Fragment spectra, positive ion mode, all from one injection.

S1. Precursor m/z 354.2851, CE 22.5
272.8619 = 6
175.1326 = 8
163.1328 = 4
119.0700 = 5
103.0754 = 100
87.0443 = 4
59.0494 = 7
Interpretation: C17H40NO6+; most likely C17H36O6 as [M+NH4]+. No structure assigned. Likely class: Organooxygen compounds. Estimated probability 0.93. tR 0.0 min.
Fragment ions: 175.1326 = C9H19O3+; 163.1328 = C8H19O3+; 119.0700 = C5H11O3+; 103.0754 = C5H11O2+; 87.0443 = C4H7O2+; 59.0494 = C3H7O+
Possible structures for C17H36O6 [M+NH4]+ (probability): 0.24 CCCCOCCOCCOCOCCOCCOCCCC; 0.76 none of these

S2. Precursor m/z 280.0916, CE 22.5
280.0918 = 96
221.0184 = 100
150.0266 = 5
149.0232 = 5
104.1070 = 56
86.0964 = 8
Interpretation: [M+Na]+ of C8H20NO6P: Glycero-3-phosphocholine, C[N+](C)(C)CCOP(=O)([O-])OCC(O)CO. Likely class: Glycerophospholipids. Estimated probability 0.98. tR 0.6 min.
Fragment ions: 280.0918 = precursor; 221.0184 = C5H11NaO6P+ (*CCOP(=O)([O-])OCC(O)CO); 104.1070 = C5H14NO+ choline; 86.0964 = C5H12N+
Possible structures for C8H20NO6P [M+Na]+ (probability): 0.98 Glycero-3-phosphocholine, C[N+](C)(C)CCOP(=O)([O-])OCC(O)CO; 0.02 none of these

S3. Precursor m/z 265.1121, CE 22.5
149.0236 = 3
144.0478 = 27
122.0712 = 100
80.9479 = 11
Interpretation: The ion is C12H17N4OS+. Likely class: Diazines. Estimated probability 1.00. tR 0.7 min.
Fragment ions: 144.0478 = C6H10NOS+; 122.0712 = C6H8N3+

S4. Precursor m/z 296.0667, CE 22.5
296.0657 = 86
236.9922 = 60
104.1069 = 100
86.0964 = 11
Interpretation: [M+K]+ of C8H20NO6P: Glycero-3-phosphocholine, C[N+](C)(C)CCOP(=O)([O-])OCC(O)CO. Likely class: Glycerophospholipids. Estimated probability 0.95. tR 0.7 min.
Fragment ions: 296.0657 = precursor; 236.9922 = C5H11KO6P+ (*CCOP(=O)([O-])OCC(O)CO); 104.1069 = C5H14NO+ choline; 86.0964 = C5H12N+
Possible structures for C8H20NO6P [M+K]+ (probability): 0.95 Glycero-3-phosphocholine, C[N+](C)(C)CCOP(=O)([O-])OCC(O)CO; 0.05 none of these

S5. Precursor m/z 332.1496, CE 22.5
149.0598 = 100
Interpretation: The ion is C18H22NO5+. Estimated probability 0.93. tR 0.9 min.
Fragment ions: 149.0598 = C9H9O2+

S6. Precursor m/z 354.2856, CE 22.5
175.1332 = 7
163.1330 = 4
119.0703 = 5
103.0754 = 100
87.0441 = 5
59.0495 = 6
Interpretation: C17H40NO6+; most likely C17H36O6 as [M+NH4]+. No structure assigned. Likely class: Organooxygen compounds. Estimated probability 0.94. tR 1.0 min.
Fragment ions: 175.1332 = C9H19O3+; 163.1330 = C8H19O3+; 119.0703 = C5H11O3+; 103.0754 = C5H11O2+; 87.0441 = C4H7O2+; 59.0495 = C3H7O+
Possible structures for C17H36O6 [M+NH4]+ (probability): 0.28 CCCCOCCOCCOCOCCOCCOCCCC; 0.72 none of these

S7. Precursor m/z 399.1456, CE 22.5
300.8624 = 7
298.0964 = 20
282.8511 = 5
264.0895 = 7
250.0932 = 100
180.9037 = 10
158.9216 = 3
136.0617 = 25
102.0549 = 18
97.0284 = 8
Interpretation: S-adenosyl-L-methionine, C15H23N6O5S, [M]+, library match (level 2). SMILES n1cnc2c(ncn2C2OC(C[S+](C)CCC(N)C(=O)O)C(O)C2O)c1N. (Nucleosides, nucleotides, and analogues / 5-deoxyribonucleosides). tR 1.0 min.
Fragment ions: 298.0964 = C11H16N5O3S+; 250.0932 = C10H12N5O3+ (*CC1OC(n2cnc3c(N)ncnc32)C(O)C1O); 136.0617 = C5H6N5+ protonated adenine; 102.0549 = C4H8NO2+ (*CCC(N)C(=O)O); 97.0284 = C5H5O2+

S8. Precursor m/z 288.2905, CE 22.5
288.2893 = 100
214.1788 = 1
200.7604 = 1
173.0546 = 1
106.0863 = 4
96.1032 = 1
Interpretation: The ion is C17H38NO2+. Estimated probability 0.92. tR 1.1 min.
Fragment ions: 288.2893 = precursor; 106.0863 = C4H12NO2+
Possible structures for C17H34O2 [M+NH4]+ (probability): 0.30 Methyl hexadecanoate, CCCCCCCCCCCCCCCC(=O)OC; 0.10 FA 17:0, CCCCCCCCCCCCCCCCC(=O)O; 0.60 none of these

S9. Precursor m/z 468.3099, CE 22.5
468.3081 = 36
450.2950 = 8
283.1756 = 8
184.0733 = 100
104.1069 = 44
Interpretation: Lipid: LPC 14:0 (C22H46NO7P, [M+H]+). The spectrum gives chain length, not branching or attachment site. tR 1.2 min.
Fragment ions: 468.3081 = precursor; 184.0733 = C5H15NO4P+; 104.1069 = C5H14NO+

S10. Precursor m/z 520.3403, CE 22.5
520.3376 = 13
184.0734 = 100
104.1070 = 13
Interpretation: Lipid: LPC 18:2 (C26H50NO7P, [M+H]+). The chain is known only by its carbons and double bonds. tR 1.5 min.
Fragment ions: 520.3376 = precursor; 184.0734 = C5H15NO4P+; 104.1070 = C5H14NO+

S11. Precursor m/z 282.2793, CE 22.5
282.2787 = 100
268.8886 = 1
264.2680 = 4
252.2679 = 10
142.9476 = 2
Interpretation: The ion is C18H36NO+. Estimated probability 1.00. tR 1.7 min.
Fragment ions: 282.2787 = precursor; 264.2680 = C18H34N+ (loss of H2O); 252.2679 = C17H34N+ (loss of CH2O)

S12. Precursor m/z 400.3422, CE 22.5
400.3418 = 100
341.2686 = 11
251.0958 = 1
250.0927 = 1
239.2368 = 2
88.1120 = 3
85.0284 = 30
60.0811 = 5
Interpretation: The ion is C23H46NO4+. Likely class: Fatty Acyls. Estimated probability 1.00. tR 1.9 min.
Fragment ions: 400.3418 = precursor; 341.2686 = C20H37O4+ (loss of C3H9N); 239.2368 = C16H31O+; 88.1120 = C5H14N+; 85.0284 = C4H5O2+; 60.0811 = C3H10N+

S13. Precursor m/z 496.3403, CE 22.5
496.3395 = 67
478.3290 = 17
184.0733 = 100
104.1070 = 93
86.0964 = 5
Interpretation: Level 3: LPC 16:0 | C24H50NO7P | [M+H]+. The spectrum gives chain length, not branching or attachment site. tR 1.9 min.
Fragment ions: 496.3395 = precursor; 478.3290 = C24H49NO6P+ (loss of H2O); 184.0733 = C5H15NO4P+; 104.1070 = C5H14NO+; 86.0964 = C5H12N+

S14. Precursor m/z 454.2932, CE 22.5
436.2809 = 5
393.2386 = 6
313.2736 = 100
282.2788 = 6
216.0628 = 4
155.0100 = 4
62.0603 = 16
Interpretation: Level 3: LPE 16:0 | C21H44NO7P | [M+H]+. tR 1.9 min.
Fragment ions: 436.2809 = C21H43NO6P+ (loss of H2O); 393.2386 = C19H38O6P+ (loss of C2H7NO); 313.2736 = C19H37O3+; 282.2788 = C18H36NO+; 155.0100 = C3H8O5P+; 62.0603 = C2H8NO+

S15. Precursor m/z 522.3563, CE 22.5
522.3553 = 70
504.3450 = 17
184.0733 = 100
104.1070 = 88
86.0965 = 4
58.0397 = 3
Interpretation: lysophosphatidylcholine; LPC 18:1; C26H52NO7P; [M+H]+. The chain is known only by its carbons and double bonds. tR 2.1 min.
Fragment ions: 522.3553 = precursor; 504.3450 = C26H51NO6P+ (loss of H2O); 184.0733 = C5H15NO4P+; 104.1070 = C5H14NO+; 86.0965 = C5H12N+

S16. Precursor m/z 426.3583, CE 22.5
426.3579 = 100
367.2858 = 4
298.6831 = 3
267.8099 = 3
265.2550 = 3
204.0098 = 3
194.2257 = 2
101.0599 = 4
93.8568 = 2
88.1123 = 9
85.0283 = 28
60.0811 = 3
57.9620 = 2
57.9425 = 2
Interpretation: Fragments are those of a acylcarnitine. Mass fits CAR 18:1, C25H47NO4, as [M+H]+. tR 2.1 min.
Fragment ions: 426.3579 = precursor; 367.2858 = C22H39O4+ (loss of C3H9N); 101.0599 = C5H9O2+; 88.1123 = C5H14N+; 85.0283 = C4H5O2+; 60.0811 = C3H10N+

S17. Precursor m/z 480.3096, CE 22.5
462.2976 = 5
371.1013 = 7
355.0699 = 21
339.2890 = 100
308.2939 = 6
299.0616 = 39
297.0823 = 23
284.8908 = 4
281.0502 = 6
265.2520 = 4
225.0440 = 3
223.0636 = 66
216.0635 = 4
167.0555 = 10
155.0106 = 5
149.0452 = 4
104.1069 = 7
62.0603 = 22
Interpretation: Fragments are those of a lysophosphatidylethanolamine. Mass fits LPE 18:1, C23H46NO7P, as [M+H]+. tR 2.2 min.
Fragment ions: 462.2976 = C23H45NO6P+ (loss of H2O); 339.2890 = C21H39O3+; 308.2939 = C20H38NO+; 265.2520 = C18H33O+; 216.0635 = C5H15NO6P+; 155.0106 = C3H8O5P+; 62.0603 = C2H8NO+

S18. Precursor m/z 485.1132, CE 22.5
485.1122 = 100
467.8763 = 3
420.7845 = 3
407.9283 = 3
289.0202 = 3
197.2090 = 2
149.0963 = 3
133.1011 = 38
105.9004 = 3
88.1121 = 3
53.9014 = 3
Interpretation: The ion is C23H21F3N2NaO3S+. This ion alone may not settle the call. Estimated probability 0.91. tR 2.2 min.
Fragment ions: 485.1122 = precursor; 133.1011 = C10H13+; 88.1121 = C5H14N+

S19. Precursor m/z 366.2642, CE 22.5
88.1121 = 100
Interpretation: The ion is C21H36NO4+. Estimated probability 0.92. tR 2.8 min.
Fragment ions: 88.1121 = C5H14N+
Possible structures for C21H32O4 [M+NH4]+ (probability): 0.12 CC(=O)C1(O)CCC2C3CCC4CC(O)CCC4(C)C3C(=O)CC21C; 0.88 none of these

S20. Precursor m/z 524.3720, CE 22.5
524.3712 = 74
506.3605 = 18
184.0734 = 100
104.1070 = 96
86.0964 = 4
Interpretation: LPC 18:0, C26H54NO7P, [M+H]+; lysophosphatidylcholine by its class-specific fragments. The spectrum gives chain length, not branching or attachment site. tR 2.9 min.
Fragment ions: 524.3712 = precursor; 506.3605 = C26H53NO6P+ (loss of H2O); 184.0734 = C5H15NO4P+; 104.1070 = C5H14NO+

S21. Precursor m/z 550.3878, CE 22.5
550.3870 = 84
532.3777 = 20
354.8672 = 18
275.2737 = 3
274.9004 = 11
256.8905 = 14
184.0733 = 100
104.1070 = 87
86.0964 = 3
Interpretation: Level 3: LPC 20:1 | C28H56NO7P | [M+H]+. tR 2.9 min.
Fragment ions: 550.3870 = precursor; 532.3777 = C28H55NO6P+ (loss of H2O); 184.0733 = C5H15NO4P+; 104.1070 = C5H14NO+

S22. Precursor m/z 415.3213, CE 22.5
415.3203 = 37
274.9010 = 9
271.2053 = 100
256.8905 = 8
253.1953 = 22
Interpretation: Formula C27H42O3, ion [M+H]+. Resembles diosgenin (CC1CCC2(OC1)OC1CC3C4CC=C5CC(O)CCC5(C)C4CCC3(C)C1C2C) but not peak for peak; possibly an isomer. Belongs to Prenol lipids. tR 3.5 min.
Fragment ions: 415.3203 = precursor; 271.2053 = C19H27O+; 253.1953 = C19H25+

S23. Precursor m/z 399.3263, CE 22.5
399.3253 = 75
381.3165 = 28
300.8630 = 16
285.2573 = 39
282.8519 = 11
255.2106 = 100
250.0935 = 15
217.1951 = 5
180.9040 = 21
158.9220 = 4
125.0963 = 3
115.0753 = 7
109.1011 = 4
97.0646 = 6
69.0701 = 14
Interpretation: The ion is C27H43O2+. Estimated probability 0.98. tR 3.9 min.
Fragment ions: 399.3253 = precursor; 381.3165 = C27H41O+ (loss of H2O); 285.2573 = C21H33+; 255.2106 = C19H27+; 217.1951 = C16H25+; 115.0753 = C6H11O2+; 97.0646 = C6H9O+; 69.0701 = C5H9+

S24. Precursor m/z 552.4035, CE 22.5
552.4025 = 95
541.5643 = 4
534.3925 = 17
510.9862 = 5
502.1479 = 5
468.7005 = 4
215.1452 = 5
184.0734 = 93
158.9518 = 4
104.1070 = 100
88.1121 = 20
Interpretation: LPC 20:0, C28H58NO7P, [M+H]+; lysophosphatidylcholine by its class-specific fragments. tR 4.0 min.
Fragment ions: 552.4025 = precursor; 534.3925 = C28H57NO6P+ (loss of H2O); 184.0734 = C5H15NO4P+; 104.1070 = C5H14NO+; 88.1121 = C5H14N+

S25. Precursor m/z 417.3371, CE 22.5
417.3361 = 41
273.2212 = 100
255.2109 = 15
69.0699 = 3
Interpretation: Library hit: Tigogenin; C27H44O3; [M+H]+; CC1CCC2(OC1)OC1CC3C4CCC5CC(O)CCC5(C)C4CCC3(C)C1C2C. Class: Lipids and lipid-like molecules / Prenol lipids. tR 4.0 min.
Fragment ions: 417.3361 = precursor; 273.2212 = C19H29O+; 255.2109 = C19H27+; 69.0699 = C5H9+

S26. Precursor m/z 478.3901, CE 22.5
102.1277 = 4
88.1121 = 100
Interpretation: The ion is C29H52NO4+. Estimated probability 0.97. tR 4.2 min.
Fragment ions: 88.1121 = C5H14N+

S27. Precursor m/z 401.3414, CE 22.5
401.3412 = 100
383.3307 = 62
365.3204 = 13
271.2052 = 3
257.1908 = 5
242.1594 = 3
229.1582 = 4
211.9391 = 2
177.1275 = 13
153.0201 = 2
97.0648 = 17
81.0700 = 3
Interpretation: The ion is C27H45O2+. Likely class: Steroids and steroid derivatives. Estimated probability 1.00. tR 4.3 min.
Fragment ions: 401.3412 = precursor; 383.3307 = C27H43O+ (loss of H2O); 365.3204 = C27H41+ (loss of 2 H2O); 271.2052 = C19H27O+; 257.1908 = C18H25O+; 229.1582 = C16H21O+; 177.1275 = C12H17O+; 97.0648 = C6H9O+; 81.0700 = C6H9+

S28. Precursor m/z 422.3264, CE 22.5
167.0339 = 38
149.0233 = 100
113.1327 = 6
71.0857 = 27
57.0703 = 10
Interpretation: C25H44NO4+; most likely C25H40O4 as [M+NH4]+. No structure assigned. Likely class: Benzene and substituted derivatives. Estimated probability 0.94. tR 4.6 min.
Fragment ions: 167.0339 = C8H7O4+; 149.0233 = C8H5O3+; 113.1327 = C8H17+; 71.0857 = C5H11+; 57.0703 = C4H9+

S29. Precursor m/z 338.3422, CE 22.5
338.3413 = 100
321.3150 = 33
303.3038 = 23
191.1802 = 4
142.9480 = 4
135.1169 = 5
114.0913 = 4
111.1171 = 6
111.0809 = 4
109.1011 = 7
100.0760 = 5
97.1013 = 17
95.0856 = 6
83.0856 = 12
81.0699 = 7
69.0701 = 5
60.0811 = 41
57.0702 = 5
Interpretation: The ion is C22H44NO+. Estimated probability 1.00. tR 4.8 min.
Fragment ions: 338.3413 = precursor; 321.3150 = C22H41O+ (loss of NH3); 303.3038 = C22H39+ (loss of H2O + NH3); 135.1169 = C10H15+; 114.0913 = C6H12NO+; 111.1171 = C8H15+; 111.0809 = C7H11O+; 109.1011 = C8H13+; 100.0760 = C5H10NO+; 97.1013 = C7H13+; 95.0856 = C7H11+; 83.0856 = C6H11+; 81.0699 = C6H9+; 69.0701 = C5H9+; 60.0811 = C3H10N+; 57.0702 = C4H9+

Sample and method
Organism: Homo sapiens
Mass spectrometer: Thermo Q Exactive Orbitrap
Sample metadata: time: 24 h; strain: HepG2; treatment: desaturase inhibitor; material: HepG2 cells; method: Reversed phase; Acquity CSH C18 (100 x 2.1mm, 1.7um); variable: SDC_i
Dataset: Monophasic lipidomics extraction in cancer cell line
